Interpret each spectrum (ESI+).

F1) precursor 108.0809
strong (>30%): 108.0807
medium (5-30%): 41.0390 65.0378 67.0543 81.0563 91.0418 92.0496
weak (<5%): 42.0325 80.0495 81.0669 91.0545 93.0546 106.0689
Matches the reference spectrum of 2,6-Dimethylpyridine. Formula C7H9N, ion [M+H]+, structure Cc1cccc(C)n1. Regioisomers cannot be ruled out by MS2.

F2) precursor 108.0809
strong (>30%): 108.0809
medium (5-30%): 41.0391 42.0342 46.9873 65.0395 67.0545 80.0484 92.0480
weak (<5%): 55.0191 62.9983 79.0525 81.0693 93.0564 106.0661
[M+H]+ of 2,6-Dimethylpyridine (C7H9N); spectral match. Cc1cccc(C)n1.

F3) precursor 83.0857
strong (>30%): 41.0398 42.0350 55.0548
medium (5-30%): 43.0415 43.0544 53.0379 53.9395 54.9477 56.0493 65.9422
Ion formula C6H11+; adduct and structure open.

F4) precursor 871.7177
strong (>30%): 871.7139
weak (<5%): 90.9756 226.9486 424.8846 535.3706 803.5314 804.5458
Unassigned.

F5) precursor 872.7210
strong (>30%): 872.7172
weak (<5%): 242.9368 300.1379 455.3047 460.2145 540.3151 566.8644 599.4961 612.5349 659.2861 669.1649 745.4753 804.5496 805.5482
No confident match or formula.

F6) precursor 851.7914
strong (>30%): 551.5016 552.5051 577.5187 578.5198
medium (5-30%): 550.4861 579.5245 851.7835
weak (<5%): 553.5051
Not annotated.

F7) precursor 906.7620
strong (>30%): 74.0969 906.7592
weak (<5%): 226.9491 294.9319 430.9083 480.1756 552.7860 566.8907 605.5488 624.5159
Unknown.

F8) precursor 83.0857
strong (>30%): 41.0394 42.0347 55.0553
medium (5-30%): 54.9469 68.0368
Ion formula C6H11+; adduct and structure open.

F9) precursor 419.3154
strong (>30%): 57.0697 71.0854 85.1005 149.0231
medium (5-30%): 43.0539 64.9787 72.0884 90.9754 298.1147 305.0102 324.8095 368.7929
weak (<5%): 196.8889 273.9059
Neutral formula C26H42O4 ([M+H]+); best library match Bis(3,5,5-trimethylhexyl) phthalate, SMILES CC(CCOC(=O)c1ccccc1C(=O)OCCC(C)CC(C)(C)C)CC(C)(C)C. No standard was run, so an isomer is possible.

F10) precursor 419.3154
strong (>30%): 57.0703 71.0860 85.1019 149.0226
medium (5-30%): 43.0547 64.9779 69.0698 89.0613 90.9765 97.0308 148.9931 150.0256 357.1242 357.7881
Formula C26H42O4, ion [M+H]+. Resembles Bis(3,5,5-trimethylhexyl) phthalate (CC(CCOC(=O)c1ccccc1C(=O)OCCC(C)CC(C)(C)C)CC(C)(C)C) but not peak for peak; possibly an isomer. Could also be Diisononyl phthalate (CC(C)CCCCCCOC(=O)c1ccccc1C(=O)OCCCCCCC(C)C).

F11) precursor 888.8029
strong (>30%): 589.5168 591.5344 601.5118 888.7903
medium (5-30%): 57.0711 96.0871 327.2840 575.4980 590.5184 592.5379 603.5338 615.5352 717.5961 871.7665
triacylglycerol; TG 53:3; C56H102O6; [M+NH4]+. Sum composition; the individual chains are not resolved.

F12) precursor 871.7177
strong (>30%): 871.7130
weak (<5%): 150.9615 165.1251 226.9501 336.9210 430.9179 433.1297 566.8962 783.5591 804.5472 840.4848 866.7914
Unassigned.

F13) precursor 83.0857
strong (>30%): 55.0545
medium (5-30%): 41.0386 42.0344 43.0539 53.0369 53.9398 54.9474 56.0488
Ion formula C6H11+; adduct and structure open.

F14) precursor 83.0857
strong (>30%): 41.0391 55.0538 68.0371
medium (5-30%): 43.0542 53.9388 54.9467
Ion formula C6H11+; adduct and structure open.

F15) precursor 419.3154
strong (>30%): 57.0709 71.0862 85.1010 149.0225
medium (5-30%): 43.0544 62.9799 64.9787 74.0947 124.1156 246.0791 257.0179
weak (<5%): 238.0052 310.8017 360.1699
Level 2: Bis(3,5,5-trimethylhexyl) phthalate | C26H42O4 | [M+H]+ | CC(CCOC(=O)c1ccccc1C(=O)OCCC(C)CC(C)(C)C)CC(C)(C)C Stereochemistry is not determined.

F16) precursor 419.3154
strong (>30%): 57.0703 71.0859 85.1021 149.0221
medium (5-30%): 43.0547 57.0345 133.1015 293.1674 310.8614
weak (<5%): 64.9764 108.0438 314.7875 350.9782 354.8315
C26H42O4, seen as [M+H]+. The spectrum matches Bis(3,5,5-trimethylhexyl) phthalate, CC(CCOC(=O)c1ccccc1C(=O)OCCC(C)CC(C)(C)C)CC(C)(C)C (MSI level 2). Stereochemistry is not determined.

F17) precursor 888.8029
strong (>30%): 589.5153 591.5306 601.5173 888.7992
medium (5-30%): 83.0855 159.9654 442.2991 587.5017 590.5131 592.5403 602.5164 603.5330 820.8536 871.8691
[M+NH4]+ of TG 53:3, C56H102O6 (rule-based lipid annotation). Sum composition; the individual chains are not resolved.

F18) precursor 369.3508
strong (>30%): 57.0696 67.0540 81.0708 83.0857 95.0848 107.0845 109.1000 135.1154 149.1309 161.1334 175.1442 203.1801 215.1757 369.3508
Ion formula C27H45+; adduct and structure open. Likely class: Steroids and steroid derivatives.

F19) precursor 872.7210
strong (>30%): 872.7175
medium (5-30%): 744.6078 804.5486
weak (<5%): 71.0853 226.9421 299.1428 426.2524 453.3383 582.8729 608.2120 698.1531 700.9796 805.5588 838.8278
Unknown.

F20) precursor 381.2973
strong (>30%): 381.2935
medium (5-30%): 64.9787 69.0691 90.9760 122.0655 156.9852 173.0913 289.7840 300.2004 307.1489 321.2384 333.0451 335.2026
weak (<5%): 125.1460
Unassigned.

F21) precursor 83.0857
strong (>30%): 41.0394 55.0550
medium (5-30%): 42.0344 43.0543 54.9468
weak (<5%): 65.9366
Ion formula C6H11+; adduct and structure open.

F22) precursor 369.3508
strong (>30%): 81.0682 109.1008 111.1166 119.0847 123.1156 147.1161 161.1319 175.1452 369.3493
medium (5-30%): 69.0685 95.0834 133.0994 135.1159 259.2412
Ion formula C27H45+; adduct and structure open. Likely class: Steroids and steroid derivatives.
Candidates, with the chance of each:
- Cholestan-3-One, CC(C)CCCC(C)C1CCC2C3CCC4CC(=O)CCC4(C)C3CCC12C as [M+H-H2O]+ 0.18
- 5-beta-cholestan-3-beta,6-beta-diol, CC(C)CCCC(C)C1CCC2C3CC(O)C4CC(O)CCC4(C)C3CCC12C as [M+H-2H2O]+ 0.07
- 5beta-cholestane-3alpha,7alpha-diol, CC(C)CCCC(C)C1CCC2C3C(O)CC4CC(O)CCC4(C)C3CCC12C as [M+H-2H2O]+ 0.06
- 5alpha-Hydroxycholesterol, CC(C)CCCC(C)C1CCC2C3CCC4(O)CC(O)CCC4(C)C3CCC12C as [M+H-2H2O]+ 0.06
- CC(C)CCCC(C)C1CCC2C3CCC4CC(O)CC(O)C4(C)C3CCC12C as [M+H-2H2O]+ 0.05
- none of these 0.58

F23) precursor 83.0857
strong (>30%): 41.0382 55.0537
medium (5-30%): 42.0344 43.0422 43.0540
Ion formula C6H11+; adduct and structure open.

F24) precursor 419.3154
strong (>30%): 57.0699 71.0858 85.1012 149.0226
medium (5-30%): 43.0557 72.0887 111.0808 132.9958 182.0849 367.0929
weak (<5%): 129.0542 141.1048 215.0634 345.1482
Putatively Bis(3,5,5-trimethylhexyl) phthalate (C26H42O4, [M+H]+): O(CCC(C)CC(C)(C)C)C(=O)c1ccccc1C(=O)OCCC(C)CC(C)(C)C Isomers are not excluded.

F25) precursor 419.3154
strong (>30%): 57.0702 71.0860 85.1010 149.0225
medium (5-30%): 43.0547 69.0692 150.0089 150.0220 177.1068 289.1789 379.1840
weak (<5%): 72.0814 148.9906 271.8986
Neutral formula C26H42O4 ([M+H]+); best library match Bis(3,5,5-trimethylhexyl) phthalate, SMILES CC(CCOC(=O)c1ccccc1C(=O)OCCC(C)CC(C)(C)C)CC(C)(C)C. Isomers are not excluded.

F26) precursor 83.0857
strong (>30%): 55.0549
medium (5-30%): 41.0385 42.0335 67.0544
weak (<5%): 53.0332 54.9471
Ion formula C6H11+; adduct and structure open.

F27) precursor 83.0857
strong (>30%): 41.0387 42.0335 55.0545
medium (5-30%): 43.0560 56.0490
Ion formula C6H11+; adduct and structure open.

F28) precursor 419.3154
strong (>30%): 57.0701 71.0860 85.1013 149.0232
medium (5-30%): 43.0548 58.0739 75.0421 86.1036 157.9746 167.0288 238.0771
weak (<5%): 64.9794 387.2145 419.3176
Bis(3,5,5-trimethylhexyl) phthalate, C26H42O4, [M+H]+, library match (level 2). SMILES CC(CCOC(=O)c1ccccc1C(=O)OCCC(C)CC(C)(C)C)CC(C)(C)C The isomer Maxacalcitol (C=C1C(=CC=C2CCCC3(C)C2CCC3C(C)OCCC(C)(C)O)CC(O)CC1O) fits about as well.

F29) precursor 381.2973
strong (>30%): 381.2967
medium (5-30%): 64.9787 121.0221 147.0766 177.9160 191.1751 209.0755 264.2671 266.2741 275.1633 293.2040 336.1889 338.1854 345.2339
Unassigned.

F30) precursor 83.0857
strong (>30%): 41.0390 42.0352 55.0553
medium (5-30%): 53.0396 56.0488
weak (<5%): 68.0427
Ion formula C6H11+; adduct and structure open.

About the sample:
Sample origin: Homo sapiens
MS platform: 6545 Q-TOF LC/MS
Project: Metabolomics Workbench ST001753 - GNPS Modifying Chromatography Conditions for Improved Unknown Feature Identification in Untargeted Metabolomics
Tags: GNPS
